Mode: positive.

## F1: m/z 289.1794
121.1009; 14 <C9H13+> / 149.0596; 100 <C9H9O2+> / 149.0959; 18 <C10H13O+> / 151.0753; 11 <C9H11O2+> / 177.0908; 16 <C11H13O2+> / 185.0807; 11 / 187.1117; 9 <C13H15O+> / 189.1271; 13 <C13H17O+> / 191.1065; 36 <C12H15O2+ (C6H10O lost)> / 192.1144; 14 <C12H16O2+•> / 213.1270; 8 <C15H17O+ (C3H8O2 lost)> / 229.1585; 13 <C16H21O+ (C2H4O2 lost)> / 271.1691; 80 <C18H23O2+ (H2O lost)> / 289.1798; 52 <precursor>
-> Ion formula C18H25O3+; adduct and structure open. RT 14.6 min.

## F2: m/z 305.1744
105.0332; 100 <C7H5O+> / 151.1117; 43 <C10H15O+> / 161.0953; 14 <C11H13O+> / 181.0859; 45 <C10H13O3+> / 195.1011; 26 <C11H15O3+> / 219.1381; 23 <C14H19O2+ (C4H6O2 lost)> / 227.1425; 13 <C16H19O+ (C2H6O3 lost)> / 231.1368; 13 <C15H19O2+ (C3H6O2 lost)> / 245.1533; 31 <C16H21O2+ (C2H4O2 lost)> / 247.1330; 15 <C15H19O3+ (C3H6O lost)> / 259.1692; 16 <C17H23O2+ (CH2O2 lost)> / 263.1635; 29 <C16H23O3+ (C2H2O lost)> / 287.1630; 19 <C18H23O3+ (H2O lost)> / 287.1982; 13
-> Ion formula C18H25O4+; adduct and structure open. RT 14.6 min.

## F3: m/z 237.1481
135.0799; 11 <C9H11O+> / 145.1011; 12 <C11H13+ (C3H8O3 lost)> / 149.0959; 12 <C10H13O+ (C4H8O2 lost)> / 159.1168; 18 <C12H15+ (C2H6O3 lost)> / 163.1113; 18 <C11H15O+ (C3H6O2 lost)> / 177.1273; 65 <C12H17O+ (C2H4O2 lost)> / 181.1003; 14 / 193.1221; 24 <C12H17O2+ (C2H4O lost)> / 195.1159; 12 / 205.1221; 100 <C13H17O2+ (CH4O lost)> / 209.0956; 37 / 209.1326; 10 / 219.1373; 11 <C14H19O2+ (H2O lost)> / 237.1474; 40 <precursor>
-> Ion formula C14H21O3+; adduct and structure open. RT 14.6 min.

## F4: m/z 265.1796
122.0710; 50 / 123.0793; 32 <C8H11O+> / 145.1008; 41 <C11H13+> / 159.1165; 33 <C12H15+> / 163.1115; 84 <C11H15O+> / 191.1060; 35 <C12H15O2+ (C4H10O lost)> / 193.1217; 26 <C12H17O2+ (C4H8O lost)> / 201.1633; 32 <C15H21+ (CH2O2 + H2O lost)> / 205.1214; 34 <C13H17O2+ (C3H8O lost)> / 205.1584; 24 <C14H21O+ (C2H4O2 lost)> / 219.1738; 94 <C15H23O+ (CH2O2 lost)> / 229.1583; 28 <C16H21O+ (2 H2O lost)> / 247.1682; 62 <C16H23O2+ (H2O lost)> / 265.1785; 100 <precursor>
-> Ion formula C16H25O3+; adduct and structure open. RT 14.6 min.
Chance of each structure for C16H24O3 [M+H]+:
dinor-OPDA, CCC=CCC1C(=O)C=CC1CCCCCC(=O)O: 21%
not listed: 79%

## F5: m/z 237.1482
135.0805; 8 <C9H11O+> / 149.0960; 8 <C10H13O+ (C4H8O2 lost)> / 149.1324; 11 <C11H17+ (C3H4O3 lost)> / 159.1168; 13 <C12H15+ (C2H6O3 lost)> / 163.1113; 10 <C11H15O+ (C3H6O2 lost)> / 177.1273; 59 <C12H17O+ (C2H4O2 lost)> / 187.1113; 9 <C13H15O+ (CH6O2 lost)> / 193.1221; 20 <C12H17O2+ (C2H4O lost)> / 195.1158; 9 / 205.1222; 100 <C13H17O2+ (CH4O lost)> / 209.0956; 23 / 209.1318; 10 / 219.1370; 10 <C14H19O2+ (H2O lost)> / 237.1475; 29 <precursor>
-> Ion formula C14H21O3+; adduct and structure open. RT 14.6 min.

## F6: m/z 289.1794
121.1009; 14 <C9H13+> / 149.0595; 100 <C9H9O2+> / 149.0957; 16 <C10H13O+> / 151.0752; 10 <C9H11O2+> / 157.1010; 10 <C12H13+> / 177.0908; 16 <C11H13O2+> / 185.0809; 20 / 189.1271; 15 <C13H17O+> / 191.1064; 40 <C12H15O2+ (C6H10O lost)> / 192.1142; 16 <C12H16O2+•> / 213.1274; 9 <C15H17O+ (C3H8O2 lost)> / 229.1582; 14 <C16H21O+ (C2H4O2 lost)> / 271.1690; 78 <C18H23O2+ (H2O lost)> / 289.1801; 56 <precursor>
-> Ion formula C18H25O3+; adduct and structure open. RT 14.7 min.

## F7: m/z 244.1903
100.0390; 4 <C4H6NO2+> / 115.0387; 9 <C5H7O3+> / 130.1589; 11 <C8H20N+> / 156.1018; 17 <C8H14NO2+ (C5H12O lost)> / 212.1643; 100 <C12H22NO2+ (CH4O lost)>
-> Likely formula C13H25NO3 ([M+H]+, ion C13H26NO3+). RT 14.9 min.
Chance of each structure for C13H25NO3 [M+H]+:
methyl 4-[bis(2-methylpropyl)amino]-4-oxobutanoate, COC(=O)CCC(=O)N(CC(C)C)CC(C)C: 24%
CCCCN(CCCC)C(=O)CCC(=O)OC (in silico): 15%
not listed: 61%

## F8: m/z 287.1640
83.0488; 46 <C5H7O+> / 137.0959; 26 <C9H13O+> / 143.1061; 8 <C8H15O2+> / 149.0595; 100 <C9H9O2+> / 177.0903; 10 <C11H13O2+> / 189.0909; 10 <C12H13O2+ (C6H10O lost)> / 203.0704; 9 <C12H11O3+ (C6H12 lost)> / 203.1065; 33 <C13H15O2+ (C5H8O lost)> / 205.1222; 11 <C13H17O2+ (C5H6O lost)> / 231.1003; 12 <C14H15O3+ (C4H8 lost)> / 241.1951; 8 / 245.1532; 21 <C16H21O2+ (C2H2O lost)> / 269.1517; 9 / 287.1652; 52 <precursor>
-> Ion formula C18H23O3+; adduct and structure open. RT 14.9 min.

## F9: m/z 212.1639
57.0696; 2 <C4H9+> / 72.0441; 1 / 100.0390; 22 <C4H6NO2+> / 130.0497; 1 / 156.1017; 47 <C8H14NO2+ (C4H8 lost)> / 184.1693; 5 <C11H22NO+ (CO lost)> / 192.0567; 2 / 212.1643; 100 <precursor>
-> Ion formula C12H22NO2+; adduct and structure open. RT 14.9 min.
Chance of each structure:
4-(dibutylamino)-4-oxobutanoic acid, CCCCN(CCCC)C(=O)CCC(=O)O as [M+H-H2O]+: 30%
1-octylpyrrolidine-2,5-dione, CCCCCCCCN1C(=O)CCC1=O as [M+H]+: 3%
not listed: 67%

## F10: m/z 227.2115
61.0394; 2 / 83.0852; 3 <C6H11+> / 85.1009; 4 <C6H13+> / 100.1117; 29 <C6H14N+> / 102.1274; 14 <C6H16N+> / 143.1176; 9 <C7H15N2O+ (C6H12 lost)> / 145.1333; 8 <C7H17N2O+ (C6H10 lost)> / 157.1005; 2 / 185.0956; 3 / 185.1322; 2 / 199.1113; 4 / 209.1317; 3 / 209.1643; 3 / 227.2114; 100 <precursor>
-> Likely formula C13H26N2O ([M+H]+, ion C13H27N2O+). RT 15.0 min.
Chance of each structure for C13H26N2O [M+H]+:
1-cyclohexyl-3-(3-methylpentan-2-yl)urea, CCC(C)C(C)NC(=O)NC1CCCCC1: 9%
1-cyclohexyl-3-(3,3-dimethylbutan-2-yl)urea, CC(NC(=O)NC1CCCCC1)C(C)(C)C: 6%
not listed: 85%

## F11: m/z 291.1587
147.0804; 6 <C10H11O+> / 173.0960; 17 <C12H13O+> / 175.0752; 22 <C11H11O2+> / 185.1325; 8 <C14H17+> / 188.1192; 7 / 189.1273; 34 <C13H17O+> / 193.0494; 14 <C10H9O4+ (C7H14 lost)> / 203.1428; 7 <C14H19O+ (C3H4O3 lost)> / 207.1014; 26 <C12H15O3+ (C5H8O lost)> / 213.1272; 22 <C15H17O+ (C2H6O3 lost)> / 231.1378; 100 <C15H19O2+ (C2H4O2 lost)> / 249.1474; 7 <C15H21O3+ (C2H2O lost)> / 273.1483; 14 <C17H21O3+ (H2O lost)> / 291.1587; 29 <precursor>
-> Ion formula C17H23O4+; adduct and structure open. RT 15.0 min.

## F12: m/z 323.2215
95.0852; 24 <C7H11+> / 107.0852; 28 <C8H11+> / 119.0850; 40 <C9H11+> / 121.1010; 70 <C9H13+> / 133.1009; 100 <C10H13+> / 135.1166; 52 <C10H15+> / 145.1011; 33 <C11H13+> / 147.1163; 72 <C11H15+> / 171.1167; 26 <C13H15+> / 189.1635; 23 <C14H21+> / 203.1793; 23 <C15H23+> / 213.1634; 76 <C16H21+> / 231.1739; 99 <C16H23O+ (C3H8O3 lost)> / 249.1846; 26 <C16H25O2+ (C3H6O2 lost)>
-> Ion formula C19H31O4+; adduct and structure open. RT 15.2 min.

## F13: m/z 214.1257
57.0697; 6 <C4H9+ from *CCCC> / 71.0852; 11 <C5H11+ from *CCCCC> / 95.0489; 3 / 102.0005; 100 <C3H4NOS+> / 141.0002; 17 / 158.0268; 6 / 214.1255; 47 <precursor>
-> Octhilinone, CCCCCCCCn1sccc1=O; C11H19NOS, [M+H]+. No standard was run. RT 15.3 min.
Chance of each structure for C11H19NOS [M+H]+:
Octhilinone, CCCCCCCCn1sccc1=O: 91%
not listed: 9%

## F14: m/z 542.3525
59.0489; 42 <C3H7O+> / 73.0645; 66 <C4H9O+> / 85.0638; 5 <C5H9O+> / 87.0438; 13 <C4H7O2+> / 93.0693; 4 <C7H9+> / 103.0749; 17 <C5H11O2+> / 117.0896; 7 / 131.0701; 100 <C6H11O3+> / 145.0857; 86 <C7H13O3+>
-> Likely formula C25H48O11 ([M+NH4]+, ion C25H52NO11+). RT 15.4 min.

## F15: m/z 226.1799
142.1227; 7 <C8H16NO+ (C5H8O lost)> / 170.1176; 5 <C9H16NO2+ (C4H8 lost)> / 198.1853; 100 <C12H24NO+ (CO lost)> / 226.1802; 47 <precursor>
-> Ion formula C13H24NO2+; adduct and structure open. Class: Fatty Acyls. RT 15.7 min.

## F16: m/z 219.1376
119.0854; 5 <C9H11+> / 131.0854; 17 <C10H11+ (C4H8O2 lost)> / 133.1011; 4 / 145.1011; 23 <C11H13+ (C3H6O2 lost)> / 147.1167; 4 <C11H15+ (C3H4O2 lost)> / 158.1089; 3 / 159.0806; 3 / 159.1167; 5 <C12H15+ (C2H4O2 lost)> / 173.1324; 100 <C13H17+ (CH2O2 lost)> / 177.0907; 5 <C11H13O2+ (C3H6 lost)> / 187.1118; 2 / 191.1429; 14 <C13H19O+ (CO lost)> / 201.1271; 3 / 219.1375; 82 <precursor>
-> Ion formula C14H19O2+; adduct and structure open. RT 15.7 min.

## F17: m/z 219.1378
119.0854; 5 <C9H11+> / 131.0855; 16 <C10H11+ (C4H8O2 lost)> / 133.1011; 3 / 145.1012; 23 <C11H13+ (C3H6O2 lost)> / 147.1170; 4 / 158.1090; 3 / 159.0805; 2 / 159.1169; 4 / 163.0753; 2 / 173.1326; 100 <C13H17+ (CH2O2 lost)> / 177.0911; 4 <C11H13O2+ (C3H6 lost)> / 191.1431; 13 <C13H19O+ (CO lost)> / 201.1273; 4 / 219.1378; 67 <precursor>
-> Ion formula C14H19O2+; adduct and structure open. RT 15.7 min.

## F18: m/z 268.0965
184.1122; 1 <C13H14N+ (C3O3 lost)> / 212.1071; 11 <C14H14NO+ (C2O2 lost)> / 213.1105; 2 / 240.1021; 2 <C15H14NO2+ (CO lost)> / 268.0969; 100 <precursor>
-> Ion formula C16H14NO3+; adduct and structure open. Class: Coumarins and derivatives. RT 15.7 min.
Chance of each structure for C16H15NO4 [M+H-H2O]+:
Coumarin 343, O=C(O)c1cc2cc3c4c(c2oc1=O)CCCN4CCC3: 30%
not listed: 70%

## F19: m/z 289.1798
109.1006; 16 <C8H13+> / 137.0957; 27 <C9H13O+> / 159.1162; 14 <C12H15+> / 163.1113; 14 <C11H15O+> / 175.0752; 100 <C11H11O2+> / 187.1114; 21 <C13H15O+> / 205.1222; 19 <C13H17O2+ (C5H8O lost)> / 229.1206; 16 / 229.1581; 20 <C16H21O+ (C2H4O2 lost)> / 231.1377; 100 <C15H19O2+ (C3H6O lost)> / 233.1152; 21 / 243.2098; 15 / 271.1693; 28 <C18H23O2+ (H2O lost)> / 289.1836; 63
-> Ion formula C18H25O3+; adduct and structure open. RT 15.7 min.

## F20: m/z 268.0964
184.1117; 1 <C13H14N+ (C3O3 lost)> / 212.1069; 12 <C14H14NO+ (C2O2 lost)> / 213.1101; 1 / 240.1018; 2 <C15H14NO2+ (CO lost)> / 268.0967; 100 <precursor>
-> Ion formula C16H14NO3+; adduct and structure open. RT 15.7 min.
Chance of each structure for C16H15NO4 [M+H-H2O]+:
Coumarin 343, O=C(O)c1cc2cc3c4c(c2oc1=O)CCCN4CCC3: 30%
not listed: 70%

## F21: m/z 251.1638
95.0489; 4 <C6H7O+> / 131.0853; 7 <C10H11+> / 145.1010; 9 <C11H13+> / 147.1166; 3 / 153.0698; 9 <C12H9+ (C3H14O3 lost)> / 173.1323; 62 <C13H17+ (C2H6O3 lost)> / 175.0153; 3 / 191.0882; 3 / 191.1048; 3 / 191.1428; 16 <C13H19O+ (C2H4O2 lost)> / 219.1377; 100 <C14H19O2+ (CH4O lost)> / 223.1118; 4 / 233.0359; 8 / 251.1630; 4 <precursor>
-> Likely formula C15H22O3 ([M+H]+, ion C15H23O3+). RT 15.8 min.

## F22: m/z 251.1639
95.0488; 8 <C6H7O+> / 131.0855; 7 <C10H11+> / 133.1014; 4 <C10H13+> / 145.1011; 10 <C11H13+> / 149.0956; 4 / 153.0696; 17 <C12H9+ (C3H14O3 lost)> / 173.1322; 60 <C13H17+ (C2H6O3 lost)> / 175.0154; 5 / 191.1425; 17 <C13H19O+ (C2H4O2 lost)> / 209.1321; 4 / 219.1376; 100 <C14H19O2+ (CH4O lost)> / 223.1117; 7 / 233.0358; 13 / 251.1629; 7 <precursor>
-> Likely formula C15H22O3 ([M+H]+, ion C15H23O3+). RT 15.8 min.

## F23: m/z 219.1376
95.0853; 14 <C7H11+> / 109.0646; 22 <C7H9O+> / 131.0855; 10 <C10H11+ (C4H8O2 lost)> / 135.0439; 21 <C8H7O2+ (C6H12 lost)> / 137.0959; 24 <C9H13O+ (C5H6O lost)> / 145.1011; 14 <C11H13+ (C3H6O2 lost)> / 159.0808; 7 <C11H11O+ (C3H8O lost)> / 159.1167; 14 <C12H15+ (C2H4O2 lost)> / 163.0752; 7 <C10H11O2+ (C4H8 lost)> / 173.1323; 34 <C13H17+ (CH2O2 lost)> / 177.1272; 7 <C12H17O+ (C2H2O lost)> / 191.1430; 8 <C13H19O+ (CO lost)> / 201.1275; 10 <C14H17O+ (H2O lost)> / 219.1366; 100 <precursor>
-> Ion formula C14H19O2+; adduct and structure open. RT 16.0 min.

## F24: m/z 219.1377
95.0852; 14 <C7H11+> / 109.0645; 23 <C7H9O+> / 109.1010; 8 <C8H13+> / 131.0853; 10 <C10H11+ (C4H8O2 lost)> / 135.0439; 22 <C8H7O2+ (C6H12 lost)> / 137.0959; 24 <C9H13O+ (C5H6O lost)> / 145.1010; 13 <C11H13+ (C3H6O2 lost)> / 159.1167; 11 <C12H15+ (C2H4O2 lost)> / 173.1323; 28 <C13H17+ (CH2O2 lost)> / 177.0911; 7 <C11H13O2+ (C3H6 lost)> / 177.1267; 7 <C12H17O+ (C2H2O lost)> / 201.1271; 11 <C14H17O+ (H2O lost)> / 204.0927; 7 / 219.1367; 100 <precursor>
-> Ion formula C14H19O2+; adduct and structure open. RT 16.0 min.

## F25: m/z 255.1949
57.0697; 3 / 125.0595; 9 <C7H9O2+> / 143.0701; 8 <C7H11O3+> / 153.1272; 5 <C10H17O+> / 180.9967; 4 / 181.1221; 100 <C11H17O2+ (C4H10O lost)> / 195.1174; 3 / 199.1327; 52 <C11H19O3+ (C4H8 lost)> / 208.9915; 6 / 209.1332; 3 / 209.1897; 9 <C14H25O+ (CH2O2 lost)> / 213.1273; 3 / 227.1057; 3 / 227.1423; 3
-> Ion formula C15H27O3+; adduct and structure open. RT 16.0 min.

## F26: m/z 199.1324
125.0594; 12 <C7H9O2+ (C4H10O lost)> / 153.1272; 4 / 171.1165; 2 / 181.1220; 100 <C11H17O2+ (H2O lost)> / 187.0539; 5 / 193.0644; 7 / 199.1323; 10 <precursor>
-> Ion formula C11H19O3+; adduct and structure open. RT 16.1 min.

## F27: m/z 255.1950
57.0696; 4 / 125.0595; 9 <C7H9O2+> / 143.0702; 6 <C7H11O3+> / 153.1274; 4 <C10H17O+> / 179.9929; 3 / 180.9967; 9 / 181.1221; 100 <C11H17O2+ (C4H10O lost)> / 195.1168; 3 / 199.1326; 52 <C11H19O3+ (C4H8 lost)> / 207.9886; 3 / 208.9913; 13 / 209.1900; 8 <C14H25O+ (CH2O2 lost)> / 213.1277; 3 / 237.1844; 3
-> Likely formula C15H26O3 ([M+H]+, ion C15H27O3+). RT 16.2 min.

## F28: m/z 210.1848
83.0853; 13 <C6H11+> / 128.1069; 69 <C7H14NO+ (C6H10 lost)> / 210.1852; 100 <precursor>
-> Likely formula C13H23NO ([M+H]+, ion C13H24NO+). RT 16.2 min.
Chance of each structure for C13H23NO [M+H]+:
N,N-dicyclohexylformamide, O=CN(C1CCCCC1)C1CCCCC1: 40%
N-cyclohexylcyclohexanecarboxamide, O=C(NC1CCCCC1)C1CCCCC1: 7%
not listed: 53%

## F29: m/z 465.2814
104.1067; 3 / 167.1036; 4 <C8H16NaO2+> / 237.1088; 4 / 303.1926; 14 <C17H28NaO3+> / 321.1649; 25 / 321.2015; 39 / 339.1772; 10 <C16H28NaO6+> / 359.2559; 6 <C21H36NaO3+> / 361.1989; 6 / 377.2673; 3 / 385.2682; 2 / 429.2585; 3 / 447.2709; 100 <C24H40NaO6+ (H2O lost)> / 465.2814; 83 <precursor>
-> Likely formula C24H42O7 ([M+Na]+, ion C24H42NaO7+). RT 16.2 min.

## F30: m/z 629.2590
257.1288; 13 / 439.2106; 21 / 469.1845; 13 / 483.2015; 38 <C28H27N4O4+> / 484.2073; 16 / 512.2396; 32 / 555.2194; 16 / 556.2299; 87 / 557.2333; 19 / 569.2381; 26 <C32H33N4O6+ (C2H4O2 lost)> / 583.2541; 40 <C33H35N4O6+ (CH2O2 lost)> / 585.2692; 100 <C33H37N4O6+ (CO2 lost)> / 586.2753; 18 / 629.2573; 32 <precursor>
-> Likely formula C34H36N4O8 ([M+H]+, ion C34H37N4O8+). Class: Tetrapyrroles and derivatives. RT 16.3 min.

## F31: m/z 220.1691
85.1007; 2 / 94.0647; 12 <C6H8N+> / 136.0753; 100 <C8H10NO+ (C6H12 lost)> / 220.1685; 10 <precursor>
-> Likely formula C14H21NO ([M+H]+, ion C14H22NO+). RT 16.4 min.

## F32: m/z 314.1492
93.0444; 3 <C5H5N2+> / 162.0909; 31 <C10H12NO+> / 212.1177; 26 <C13H14N3+> / 217.0840; 4 / 226.1335; 4 <C14H16N3+ (C3H4O3 lost)> / 240.1131; 5 <C14H14N3O+ (C3H6O2 lost)> / 240.1452; 3 / 243.0990; 4 / 254.1283; 47 <C15H16N3O+ (C2H4O2 lost)> / 267.1003; 4 / 272.1388; 4 <C15H18N3O2+ (C2H2O lost)> / 282.1233; 12 <C16H16N3O2+ (CH4O lost)> / 286.1543; 38 <C16H20N3O2+ (CO lost)> / 314.1494; 100 <precursor>
-> Likely formula C17H19N3O3 ([M+H]+, ion C17H20N3O3+). RT 16.4 min.

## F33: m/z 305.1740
55.0540; 4 / 69.0695; 5 <C5H9+> / 83.0852; 8 <C6H11+> / 97.1008; 47 <C7H13+> / 105.0332; 5 <C7H5O+> / 175.0750; 5 <C11H11O2+> / 179.0700; 8 <C10H11O3+> / 187.1114; 8 <C13H15O+> / 193.0492; 100 <C10H9O4+> / 193.0832; 6 / 227.1437; 4 / 231.1375; 4 <C15H19O2+ (C3H6O2 lost)> / 245.1525; 6 <C16H21O2+ (C2H4O2 lost)> / 287.1638; 8 <C18H23O3+ (H2O lost)>
-> Ion formula C18H25O4+; adduct and structure open. RT 16.4 min.

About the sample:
Source given for the study: environmental samples
Instrument: Q Exactive
Preparation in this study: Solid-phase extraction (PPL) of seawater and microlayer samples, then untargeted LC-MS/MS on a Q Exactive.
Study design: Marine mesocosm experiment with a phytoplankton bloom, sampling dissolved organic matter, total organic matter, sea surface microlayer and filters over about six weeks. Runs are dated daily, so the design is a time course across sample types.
Material: dissolved organic matter
Setting: seaspray mesocosm
Extract: solid-phase extraction (PPL)
Data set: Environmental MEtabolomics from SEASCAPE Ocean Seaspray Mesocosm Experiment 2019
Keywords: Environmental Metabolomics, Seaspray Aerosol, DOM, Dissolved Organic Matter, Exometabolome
